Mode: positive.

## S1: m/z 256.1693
strong (>30%): 167.0849 [C13H11+ loss of C4H11NO]
medium (5-30%): 72.0558 102.9252 150.0991 184.7782
weak (<5%): 121.0680 176.1537
Result: The ion is C17H22NO+. Estimated probability 0.96. Elutes at 0.8 min.

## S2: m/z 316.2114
strong (>30%): 102.0910 [C5H12NO+] 316.2116 [C16H30NO5+ (precursor)]
medium (5-30%): 123.1167 [C9H15+]
weak (<5%): 115.0385 128.1067 184.1694
Result: Ion C16H30NO5+, likely [M+H]+ of C16H29NO5; structure open. Estimated probability 0.90. Elutes at 2.9 min.
Possible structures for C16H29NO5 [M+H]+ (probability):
  11% COC(=O)CCC(=O)OCCN1C(C)(C)CC(O)CC1(C)C
  3% CC1(C)CC(OC(=O)CCCC(=O)O)CC(C)(C)N1CCO (in silico)
  3% COC(=O)CCC(=O)OC1CC(C)(C)N(CCO)C(C)(C)C1 (in silico)
  83% other

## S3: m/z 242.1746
strong (>30%): 242.1746 [C13H24NO3+ (precursor)]
medium (5-30%): 126.0909 [C7H12NO+] 144.1017 [C7H14NO2+ loss of C6H10O] 168.1380 [C10H18NO+ loss of C3H6O2] 224.1638 [C13H22NO2+ loss of H2O]
weak (<5%): 88.0753 [C4H10NO+] 175.0057 182.1539 [C11H20NO+ loss of C2H4O2] 218.9935 224.1280
Result: Ion C13H24NO3+, likely [M+H]+ of C13H23NO3; structure open. Estimated probability 0.76. Elutes at 1.9 min.

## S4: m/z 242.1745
strong (>30%): 242.1743 [C13H24NO3+ (precursor)]
medium (5-30%): 168.1379 [C10H18NO+ loss of C3H6O2]
weak (<5%): 88.0757 [C4H10NO+] 112.1120 [C7H14N+] 126.0910 [C7H12NO+] 130.0649 144.0808 [C10H10N+ loss of C3H14O3] 184.1326 [C10H18NO2+ loss of C3H6O] 210.1478 224.1644 [C13H22NO2+ loss of H2O]
Result: Ion C13H24NO3+, likely [M+H]+ of C13H23NO3; structure open. Estimated probability 0.92. Elutes at 0.7 min.

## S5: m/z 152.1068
strong (>30%): 152.1066 [C9H14NO+ (precursor)]
weak (<5%): 108.0804 [C7H10N+ loss of C2H4O] 117.0690 [C9H9+ loss of H2O + NH3] 124.0749 [C7H10NO+ loss of C2H4] 124.1120 [C8H14N+ loss of CO] 128.9863 134.0592 134.0961 [C9H12N+ loss of H2O] 135.0796 [C9H11O+ loss of NH3]
Result: The ion is C9H14NO+. Estimated probability 1.00. Elutes at 1.1 min.
Possible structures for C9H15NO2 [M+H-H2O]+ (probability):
  16% 2-(2,3,5,6,7,8-hexahydro-1H-pyrrolizin-1-yl)acetic acid, O=C(O)CC1CCN2CCCC12
  84% other

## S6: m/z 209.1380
strong (>30%): 89.0593 [C4H9O2+] 103.0750 [C5H11O2+] 133.0856 [C6H13O3+ loss of C3H8O2]
medium (5-30%): 59.0495 [C3H7O+] 147.1012 [C7H15O3+ loss of C2H6O2] 149.0593 163.0749 181.0856 191.0694 209.1357 [C9H21O5+ (precursor)]
Result: The ion is C9H21O5+. Class: Organooxygen compounds. Estimated probability 1.00. Elutes at 2.5 min.

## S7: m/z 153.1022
strong (>30%): 153.1020 [C8H13N2O+ (precursor)]
medium (5-30%): 123.0915 [C7H11N2+ loss of CH2O] 135.0915 [C8H11N2+ loss of H2O]
weak (<5%): 95.0489 [C6H7O+ loss of C2H6N2] 107.0489 [C7H7O+ loss of CH6N2] 107.0852 111.0441 111.0801 [C7H11O+ loss of CH2N2] 125.0597 135.0441
Result: Ion C8H13N2O+, likely [M+H]+ of C8H12N2O; structure open. Estimated probability 0.72. Elutes at 2.3 min.

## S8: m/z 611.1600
strong (>30%): 287.0542 [C15H11O6+] 303.0497 [C15H11O7+] 329.0638 [C17H13O7+]
medium (5-30%): 74.9458 99.0267 177.9423 245.8555 299.0548 [C16H11O6+] 353.0648 [C19H13O7+] 580.8619
Result: The ion is C27H31O16+. Estimated probability 0.99. Elutes at 3.8 min.

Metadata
Source given for the study: environmental samples
Instrument: LTQ Orbitrap Elite
Study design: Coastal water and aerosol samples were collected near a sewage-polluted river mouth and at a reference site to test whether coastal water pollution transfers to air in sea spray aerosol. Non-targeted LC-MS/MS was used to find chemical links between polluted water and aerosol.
Material: sea spray aerosol on filter
Study: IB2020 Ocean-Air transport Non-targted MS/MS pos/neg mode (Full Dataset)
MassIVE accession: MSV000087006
